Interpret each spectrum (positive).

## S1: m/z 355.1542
91.0540/35.7 <C7H7+>; 121.0647/37.5 <C8H9O+>; 129.0698/64.6 <C10H9+>; 146.0727/38.4 <C10H10O+•>; 147.0440/34.1 <C9H7O2+>; 149.0597/50.6 <C9H9O2+>; 151.0754/100.0 <C9H11O2+>; 157.0648/64.7 <C11H9O+>; 163.0753/31.9 <C10H11O2+>; 174.0681/33.0 <C11H10O2+•>; 179.0706/43.5 <C10H11O3+>; 185.0599/65.7 <C12H9O2+>; 189.0912/50.1 <C12H13O2+>; 202.0628/47.2 <C12H10O3+•>
Assignment: Ion formula C21H23O5+; adduct and structure open. Confidence 1.00. Retention time: 510 s.

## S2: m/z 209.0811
68.9970/20.5 <C3HO2+>; 78.0463/25.4 <C6H6+•>; 79.0541/25.2 <C6H7+>; 89.0385/25.4 <C7H5+>; 91.0541/100.0 <C7H7+>; 93.0334/18.4 <C6H5O+>; 93.0698/24.0 <C7H9+>; 95.0490/55.1 <C6H7O+>; 103.0541/96.9 <C8H7+>; 105.0334/66.2 <C7H5O+>; 106.0412/91.2 <C7H6O+•>; 119.0492/19.4 <C8H7O+>; 121.0648/62.4 <C8H9O+>; 149.0599/29.5 <C9H9O2+>
Assignment: Ion formula C11H13O4+; adduct and structure open. May be an in-source fragment. Confidence 1.00. Retention time: 512 s.

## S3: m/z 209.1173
68.9970/23.4 <C3HO2+>; 78.0463/22.9 <C6H6+•>; 79.0541/28.0 <C6H7+>; 89.0385/25.1 <C7H5+>; 91.0541/100.0 <C7H7+>; 93.0334/20.5 <C6H5O+>; 93.0698/24.5 <C7H9+>; 95.0490/52.1 <C6H7O+>; 103.0541/99.3 <C8H7+>; 105.0334/66.3 <C7H5O+>; 106.0412/87.0 <C7H6O+•>; 119.0492/19.4 <C8H7O+>; 121.0648/62.3 <C8H9O+>; 149.0598/30.2 <C9H9O2+>
Assignment: Ion formula C12H17O3+; adduct and structure open. Confidence 1.00. Retention time: 512 s.

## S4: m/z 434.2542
121.0648/30.8 <C8H9O+>; 124.0519/22.1 <C7H8O2+•>; 140.0471/26.4 <C7H8O3+•>; 149.0599/54.0 <C9H9O2+>; 151.0755/38.1 <C9H11O2+>; 165.0914/28.7 <C10H13O2+>; 181.0864/100.0 <C10H13O3+>; 189.0914/65.1 <C12H13O2+>; 193.0863/50.0 <C11H13O3+>; 194.0941/73.8 <C11H14O3+•>; 208.1096/20.4 <C12H16O3+•>; 209.1179/47.8 <C12H17O3+>; 210.0890/24.8 <C11H14O4+•>; 225.1130/56.1
Assignment: C24H36NO6+; most likely C24H32O6 as [M+NH4]+. No structure assigned. Confidence 0.93. Retention time: 512 s.
Possible structures for C24H32O6 [M+NH4]+ (probability): Magnosalin, COc1cc(OC)c(C2C(C)C(C)C2c2cc(OC)c(OC)cc2OC)cc1OC, p=12%; CCC(C(C)=Cc1cc(OC)c(OC)cc1OC)c1cc(OC)c(OC)cc1OC, p=9%; gamma-Diasarone, CCC1c2c(OC)cc(OC)c(OC)c2C(c2cc(OC)c(OC)cc2OC)C1C, p=3%; none of these, p=76%

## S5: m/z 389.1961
121.0649/53.7 <C8H9O+>; 124.0520/25.7 <C7H8O2+•>; 137.0598/14.8 <C8H9O2+>; 140.0469/48.4 <C7H8O3+•>; 149.0598/48.1 <C9H9O2+>; 151.0755/64.2 <C9H11O2+>; 162.0676/20.8 <C10H10O2+•>; 165.0912/34.7 <C10H13O2+>; 167.0704/22.9 <C9H11O3+>; 168.0783/16.4 <C9H12O3+•>; 181.0860/100.0 <C10H13O3+>; 189.0912/27.0 <C12H13O2+>; 193.0860/21.5 <C11H13O3+>; 194.0938/56.1 <C11H14O3+•>
Assignment: Ion formula C22H29O6+; adduct and structure open. Confidence 1.00. Retention time: 513 s.

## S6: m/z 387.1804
103.0541/41.9 <C8H7+>; 107.0490/40.2 <C7H7O+>; 121.0647/77.1 <C8H9O+>; 135.0804/37.4 <C9H11O+>; 145.0648/38.4 <C10H9O+>; 149.0597/89.8 <C9H9O2+>; 151.0753/52.7 <C9H11O2+>; 154.0623/80.7 <C8H10O3+•>; 163.0753/80.0 <C10H11O2+>; 165.0911/44.1 <C10H13O2+>; 177.0549/100.0 <C10H9O3+>; 195.0652/53.1 <C10H11O4+>; 209.0811/60.2 <C11H13O4+>; 346.1417/38.7 <C19H22O6+•>
Assignment: Ion formula C22H27O6+; adduct and structure open. Confidence 1.00. Retention time: 513 s.

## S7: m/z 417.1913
103.0541/30.7 <C8H7+>; 105.0334/17.7 <C7H5O+>; 106.0411/32.3 <C7H6O+•>; 121.0647/72.1 <C8H9O+>; 131.0493/17.1 <C9H7O+>; 149.0597/100.0 <C9H9O2+>; 177.0549/92.9 <C10H9O3+>; 181.0861/41.1 <C10H13O3+>; 189.0913/20.7 <C12H13O2+>; 193.0862/43.8 <C11H13O3+>; 208.1099/44.7 <C12H16O3+•>; 209.0812/59.5 <C11H13O4+>; 209.1173/21.4 <C12H17O3+>; 211.0969/24.2 <C11H15O4+>
Assignment: C23H29O7+; most likely C23H28O7 as [M+H]+. No structure assigned. Confidence 0.84. Retention time: 514 s.

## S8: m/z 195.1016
57.0697/15.5 <C4H9+>; 65.0384/35.5 <C5H5+>; 79.0540/26.7 <C6H7+>; 91.0541/19.5 <C7H7+>; 93.0333/13.7 <C6H5O+>; 95.0490/12.5 <C6H7O+>; 103.0541/65.8 <C8H7+>; 105.0697/26.6 <C8H9+>; 107.0490/48.2 <C7H7O+>; 111.0439/21.1 <C6H7O2+>; 115.0541/9.9 <C9H7+>; 135.0805/11.9 <C9H11O+>; 139.0391/64.3 <C7H7O3+>; 154.0625/100.0 <C8H10O3+•>
Assignment: Ion formula C11H15O3+; adduct and structure open. Confidence 1.00. Retention time: 515 s.

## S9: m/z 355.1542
162.0675/24.7 <C10H10O2+•>; 165.0546/53.6 <C9H9O3+>; 188.0832/34.5 <C12H12O2+•>; 193.0495/81.8 <C10H9O4+>; 196.0881/28.3 <C14H12O+•>; 224.0837/26.1 <C15H12O2+•>; 241.0860/24.7 <C15H13O3+>; 253.0863/48.1 <C16H13O3+>; 254.0940/100.0 <C16H14O3+•>; 255.1018/57.9 <C16H15O3+>; 282.0892/39.9 <C17H14O4+•>; 283.0972/38.6 <C17H15O4+>; 299.0920/49.7 <C17H15O5+>; 314.1154/48.7 <C18H18O5+•>
Assignment: Ion formula C21H23O5+; adduct and structure open. Confidence 0.95. Retention time: 515 s.

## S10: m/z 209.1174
68.9970/21.0 <C3HO2+>; 78.0463/20.5 <C6H6+•>; 79.0542/23.7 <C6H7+>; 89.0386/27.0 <C7H5+>; 91.0542/100.0 <C7H7+>; 93.0334/18.1 <C6H5O+>; 93.0699/24.7 <C7H9+>; 95.0491/52.3 <C6H7O+>; 103.0542/90.9 <C8H7+>; 105.0335/67.1 <C7H5O+>; 106.0414/86.0 <C7H6O+•>; 119.0493/18.3 <C8H7O+>; 121.0650/61.4 <C8H9O+>; 149.0600/27.3 <C9H9O2+>
Assignment: Ion formula C12H17O3+; adduct and structure open. Confidence 1.00. Retention time: 518 s.

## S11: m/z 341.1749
121.0649/11.0 <C8H9O+>; 136.0520/14.3 <C8H8O2+•>; 137.0599/56.8 <C8H9O2+>; 143.0857/25.9 <C11H11+>; 151.0755/100.0 <C9H11O2+>; 165.0913/87.1 <C10H13O2+>; 171.0808/28.6 <C12H11O+>; 175.0757/11.3 <C11H11O2+>; 177.0913/14.6 <C11H13O2+>; 185.0601/10.2 <C12H9O2+>; 188.0834/16.3 <C12H12O2+•>; 189.0913/25.7 <C12H13O2+>; 203.1069/52.8 <C13H15O2+>; 271.0970/23.2 <C16H15O4+>
Assignment: Ion formula C21H25O4+; adduct and structure open. Confidence 1.00. Retention time: 520 s.

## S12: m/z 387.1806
107.0490/26.2 <C7H7O+>; 145.1012/27.2 <C11H13+>; 158.0727/12.4 <C11H10O+•>; 159.0804/13.9 <C11H11O+>; 167.0705/75.1 <C9H11O3+>; 173.0963/56.2 <C12H13O+>; 178.0627/8.7; 181.0863/100.0 <C10H13O3+>; 187.0755/12.3 <C12H11O2+>; 193.0856/8.2 <C11H13O3+>; 195.1017/13.0 <C11H15O3+>; 201.0912/34.4 <C13H13O2+>; 208.1096/8.6; 233.1182/15.7
Assignment: Ion formula C22H27O6+; adduct and structure open. Likely class: Furanoid lignans. Confidence 1.00. Retention time: 523 s.

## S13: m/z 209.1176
91.0540/100.0 <C7H7+>; 103.0540/63.9 <C8H7+>; 106.0412/39.5 <C7H6O+•>; 107.0490/53.3 <C7H7O+>; 119.0490/54.0 <C8H7O+>; 121.0647/77.4 <C8H9O+>; 135.0804/47.5 <C9H11O+>; 147.0442/59.0 <C9H7O2+>; 147.0805/38.2 <C10H11O+>; 151.0755/75.1 <C9H11O2+>; 163.0754/63.7 <C10H11O2+>; 178.0991/54.0 <C11H14O2+•>; 179.0705/54.0 <C10H11O3+>; 194.0940/42.4 <C11H14O3+•>
Assignment: Ion formula C12H17O3+; adduct and structure open. Confidence 1.00. Retention time: 524 s.

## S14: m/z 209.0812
91.0541/100.0 <C7H7+>; 103.0542/59.8 <C8H7+>; 107.0491/53.6 <C7H7O+>; 119.0492/54.5 <C8H7O+>; 121.0649/75.6 <C8H9O+>; 135.0806/45.9 <C9H11O+>; 147.0443/51.1 <C9H7O2+>; 147.0806/37.2 <C10H11O+>; 149.0599/37.8 <C9H9O2+>; 151.0755/81.4 <C9H11O2+>; 163.0756/63.7 <C10H11O2+>; 178.0992/57.8; 179.0707/59.2 <C10H11O3+>; 194.0942/38.8
Assignment: Ion formula C11H13O4+; adduct and structure open. Confidence 1.00. Retention time: 524 s.

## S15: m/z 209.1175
91.0541/100.0 <C7H7+>; 103.0540/58.3 <C8H7+>; 106.0412/48.2 <C7H6O+•>; 107.0491/51.0 <C7H7O+>; 117.9595/65.4; 119.0493/38.5 <C8H7O+>; 121.0647/78.8 <C8H9O+>; 135.0804/35.4 <C9H11O+>; 147.0441/41.5 <C9H7O2+>; 147.0805/35.5 <C10H11O+>; 151.0754/54.2 <C9H11O2+>; 163.0754/52.4 <C10H11O2+>; 178.0990/43.8 <C11H14O2+•>; 179.0707/45.7 <C10H11O3+>
Assignment: Ion formula C12H17O3+; adduct and structure open. Confidence 1.00. Retention time: 526 s.

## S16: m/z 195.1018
57.0699/7.9 <C4H9+>; 65.0385/9.2 <C5H5+>; 68.9970/11.4 <C3HO2+>; 71.9400/11.0; 79.0541/31.2 <C6H7+>; 91.0540/17.2 <C7H7+>; 95.0490/14.0 <C6H7O+>; 103.0541/21.5 <C8H7+>; 105.0697/25.0 <C8H9+>; 107.0490/100.0 <C7H7O+>; 115.0542/10.0 <C9H7+>; 135.0444/9.5 <C8H7O2+>; 135.0806/12.7 <C9H11O+>; 154.0622/9.6
Assignment: C11H15O3+; most likely C11H14O3 as [M+H]+. No structure assigned. Likely class: Phenols. Confidence 0.92. Retention time: 527 s.
Possible structures for C11H14O3 [M+H]+ (probability): 2,6-Dimethoxy-4-(1-propenyl)phenol, CC=Cc1cc(OC)c(O)c(OC)c1, p=8%; 2,4-dimethoxy-6-[(E)-prop-1-enyl]phenol, CC=Cc1cc(OC)cc(OC)c1O, p=4%; none of these, p=88%

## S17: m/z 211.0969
79.0541/7.0 <C6H7+>; 91.0540/65.3 <C7H7+>; 95.0490/6.1 <C6H7O+>; 105.0696/7.8 <C8H9+>; 109.0283/24.9 <C6H5O2+>; 109.0648/6.1 <C7H9O+>; 119.0491/63.5 <C8H7O+>; 122.0362/5.7; 137.0235/8.1 <C7H5O3+>; 137.0598/100.0 <C8H9O2+>; 147.0441/19.5 <C9H7O2+>; 151.0754/6.7 <C9H11O2+>; 155.0339/96.8 <C7H7O4+>; 170.0577/34.6 <C8H10O4+•>
Assignment: Ion formula C11H15O4+; adduct and structure open. Confidence 1.00. Retention time: 529 s.

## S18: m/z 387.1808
107.0492/29.1 <C7H7O+>; 145.1014/21.3 <C11H13+>; 151.0391/20.4 <C8H7O3+>; 151.0755/30.3 <C9H11O2+>; 158.0728/14.1 <C11H10O+•>; 165.0549/25.9 <C9H9O3+>; 165.0912/46.5 <C10H13O2+>; 167.0706/83.1 <C9H11O3+>; 173.0964/60.4 <C12H13O+>; 181.0863/100.0 <C10H13O3+>; 189.0914/28.6 <C12H13O2+>; 201.0913/38.8 <C13H13O2+>; 221.1180/19.7 <C13H17O3+>; 233.1180/13.6 <C14H17O3+>
Assignment: Ion formula C22H27O6+; adduct and structure open. Likely class: Furanoid lignans. Confidence 1.00. Retention time: 531 s.

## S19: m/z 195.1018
71.9399/8.9; 79.0540/33.8 <C6H7+>; 81.0697/8.8 <C6H9+>; 91.0541/16.2 <C7H7+>; 95.0490/11.3 <C6H7O+>; 103.0540/44.2 <C8H7+>; 105.0697/48.2 <C8H9+>; 107.0490/64.4 <C7H7O+>; 111.0439/19.2 <C6H7O2+>; 115.0541/9.1 <C9H7+>; 121.0646/6.9 <C8H9O+>; 135.0804/27.3 <C9H11O+>; 139.0390/100.0 <C7H7O3+>; 154.0625/85.7 <C8H10O3+•>
Assignment: Ion formula C11H15O3+; adduct and structure open. Confidence 1.00. Retention time: 532 s.

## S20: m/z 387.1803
158.0727/47.2 <C11H10O+•>; 167.0706/81.4 <C9H11O3+>; 173.0964/49.7 <C12H13O+>; 194.0577/72.4 <C10H10O4+•>; 197.0810/39.7 <C10H13O4+>; 205.0863/100.0 <C12H13O3+>; 235.1123/47.6 <C17H15O+>; 263.1074/44.3; 271.0975/44.5; 281.0817/45.0; 285.1133/54.7; 295.1340/36.3; 299.0923/38.7; 314.1159/49.0
Assignment: Ion formula C22H27O6+; adduct and structure open. Confidence 1.00. Retention time: 535 s.

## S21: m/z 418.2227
119.0492/20.6 <C8H7O+>; 147.0443/38.7 <C9H7O2+>; 148.0478/15.0; 151.0756/15.1 <C9H11O2+>; 154.0627/12.1 <C8H10O3+•>; 155.0340/8.8 <C7H7O4+>; 163.0757/7.1 <C10H11O2+>; 170.0578/100.0 <C8H10O4+•>; 171.0612/29.9; 179.0708/49.8 <C10H11O3+>; 180.0744/27.6; 181.0863/12.9 <C10H13O3+>; 211.0973/12.9 <C11H15O4+>; 212.1006/9.8
Assignment: C23H32NO6+; most likely C23H28O6 as [M+NH4]+. No structure assigned. Confidence 0.98. Retention time: 535 s.

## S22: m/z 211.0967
91.0541/36.0 <C7H7+>; 109.0284/22.9 <C6H5O2+>; 119.0491/48.2 <C8H7O+>; 137.0235/7.5 <C7H5O3+>; 147.0442/14.3 <C9H7O2+>; 155.0340/100.0 <C7H7O4+>; 170.0577/43.7 <C8H10O4+•>
Assignment: Ion formula C11H15O4+; adduct and structure open. Confidence 1.00. Retention time: 536 s.

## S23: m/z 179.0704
65.0385/8.8 <C5H5+>; 79.0541/5.7 <C6H7+>; 91.0541/100.0 <C7H7+>; 95.0490/5.8 <C6H7O+>; 103.0541/4.0 <C8H7+>; 119.0491/54.9 <C8H7O+>; 136.0520/4.9; 147.0441/21.6 <C9H7O2+>
Assignment: Ion formula C10H11O3+; adduct and structure open. Confidence 1.00. Co-elutes with S21, which gives this ion as a fragment: possibly formed in the source. Retention time: 536 s.

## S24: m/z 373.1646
91.0542/6.9 <C7H7+>; 119.0492/28.9 <C8H7O+>; 135.0442/5.0 <C8H7O2+>; 147.0443/38.0 <C9H7O2+>; 149.0599/6.2 <C9H9O2+>; 151.0756/10.7 <C9H11O2+>; 154.0627/6.4; 155.0341/20.0 <C7H7O4+>; 170.0578/100.0 <C8H10O4+•>; 179.0708/24.0 <C10H11O3+>
Assignment: C21H25O6+; most likely C21H24O6 as [M+H]+. No structure assigned. Confidence 0.91. Retention time: 536 s.

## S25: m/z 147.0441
64.9272/13.2; 65.0385/25.1 <C5H5+>; 68.9970/15.3 <C3HO2+>; 91.0541/100.0 <C7H7+>; 119.0492/23.7 <C8H7O+>; 147.0443/10.9 <C9H7O2+ precursor>
Assignment: Ion formula C9H7O2+; adduct and structure open. Confidence 1.00. May be an in-source fragment of S21. Retention time: 536 s.

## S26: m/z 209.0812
65.0384/16.0 <C5H5+>; 68.9969/19.4 <C3HO2+>; 78.0462/25.4 <C6H6+•>; 79.0541/25.9 <C6H7+>; 89.0384/24.0 <C7H5+>; 91.0541/100.0 <C7H7+>; 93.0334/19.2 <C6H5O+>; 93.0698/24.7 <C7H9+>; 95.0490/56.2 <C6H7O+>; 103.0541/83.3 <C8H7+>; 105.0334/60.3 <C7H5O+>; 106.0412/87.4 <C7H6O+•>; 121.0647/58.1 <C8H9O+>; 149.0598/27.0 <C9H9O2+>
Assignment: Ion formula C11H13O4+; adduct and structure open. Confidence 1.00. Retention time: 537 s.

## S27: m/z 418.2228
119.0492/17.8 <C8H7O+>; 147.0441/40.7 <C9H7O2+>; 151.0754/10.9 <C9H11O2+>; 155.0339/5.2 <C7H7O4+>; 165.0547/4.6 <C9H9O3+>; 170.0574/100.0 <C8H10O4+•>; 177.0548/4.7 <C10H9O3+>; 179.0703/61.6 <C10H11O3+>; 193.0860/7.1 <C11H13O3+>; 209.0809/4.5 <C11H13O4+>; 211.0966/16.3 <C11H15O4+>
Assignment: C23H32NO6+; most likely C23H28O6 as [M+NH4]+. No structure assigned. Confidence 0.99. Retention time: 538 s.

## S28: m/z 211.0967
91.0541/37.7 <C7H7+>; 109.0283/22.0 <C6H5O2+>; 119.0491/51.7 <C8H7O+>; 137.0233/7.5 <C7H5O3+>; 147.0441/15.0 <C9H7O2+>; 155.0338/100.0 <C7H7O4+>; 170.0576/39.3 <C8H10O4+•>
Assignment: Ion formula C11H15O4+; adduct and structure open. Confidence 1.00. Retention time: 538 s.

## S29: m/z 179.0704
55.9343/25.6; 65.0384/9.1 <C5H5+>; 79.0541/6.0 <C6H7+>; 91.0541/100.0 <C7H7+>; 95.0490/6.5 <C6H7O+>; 119.0491/54.7 <C8H7O+>; 147.0441/22.3 <C9H7O2+>
Assignment: Ion formula C10H11O3+; adduct and structure open. Confidence 1.00. Retention time: 539 s.

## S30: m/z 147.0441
64.9271/81.0; 65.0385/23.5 <C5H5+>; 68.9969/13.8 <C3HO2+>; 79.0541/7.3; 91.0541/100.0 <C7H7+>; 105.9537/9.7; 119.0491/22.8 <C8H7O+>; 123.9644/4.7; 147.0442/10.6 <C9H7O2+ precursor>
Assignment: Ion formula C9H7O2+; adduct and structure open. Confidence 1.00. Retention time: 539 s.

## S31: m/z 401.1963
133.0648/21.0 <C9H9O+>; 161.0597/19.7 <C10H9O2+>; 165.0911/41.3 <C10H13O2+>; 167.0704/47.5 <C9H11O3+>; 181.0860/98.4 <C10H13O3+>; 187.0755/30.2 <C12H11O2+>; 192.0781/22.7 <C11H12O3+•>; 193.0860/100.0 <C11H13O3+>; 195.1015/75.8 <C11H15O3+>; 201.0909/90.1 <C13H13O2+>; 211.0967/27.4 <C11H15O4+>; 233.1176/25.3 <C14H17O3+>; 345.1329/39.9 <C19H21O6+>; 360.1563/20.9 <C20H24O6+•>
Assignment: Ion formula C23H29O6+; adduct and structure open. Confidence 1.00. Retention time: 540 s.

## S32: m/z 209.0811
68.9969/23.2 <C3HO2+>; 78.0461/23.5 <C6H6+•>; 79.0540/26.8 <C6H7+>; 89.0383/27.5 <C7H5+>; 91.0540/100.0 <C7H7+>; 93.0333/19.0 <C6H5O+>; 93.0696/28.0 <C7H9+>; 95.0489/63.6 <C6H7O+>; 103.0540/98.2 <C8H7+>; 105.0332/74.7 <C7H5O+>; 106.0411/88.3 <C7H6O+•>; 119.0490/17.4 <C8H7O+>; 121.0646/61.4 <C8H9O+>; 149.0596/30.8 <C9H9O2+>
Assignment: Ion formula C11H13O4+; adduct and structure open. Confidence 1.00. Retention time: 541 s.

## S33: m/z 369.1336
91.0543/31.2 <C7H7+>; 129.0701/62.4 <C10H9+>; 133.0650/59.1 <C9H9O+>; 147.0444/39.9 <C9H7O2+>; 149.0600/45.6 <C9H9O2+>; 157.0650/80.0 <C11H9O+>; 165.0550/100.0 <C9H9O3+>; 176.0472/37.8 <C10H8O3+•>; 177.0550/45.3 <C10H9O3+>; 179.0706/58.8 <C10H11O3+>; 185.0601/88.8 <C12H9O2+>; 189.0914/69.3 <C12H13O2+>; 202.0628/48.3 <C12H10O3+•>; 217.0864/37.2 <C13H13O3+>
Assignment: C21H21O6+; most likely C21H20O6 as [M+H]+. No structure assigned. Confidence 0.84. Retention time: 542 s.

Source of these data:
Organism: Piper
MS platform: Orbitrap ID-X
Preparation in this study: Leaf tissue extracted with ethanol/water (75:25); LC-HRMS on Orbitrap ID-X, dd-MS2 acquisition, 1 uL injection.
Material: leaf
Extract: ethanol/water 75:25
Method: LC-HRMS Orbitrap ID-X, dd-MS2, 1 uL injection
Project: Piper Plants LC-HRMS Screening
MassIVE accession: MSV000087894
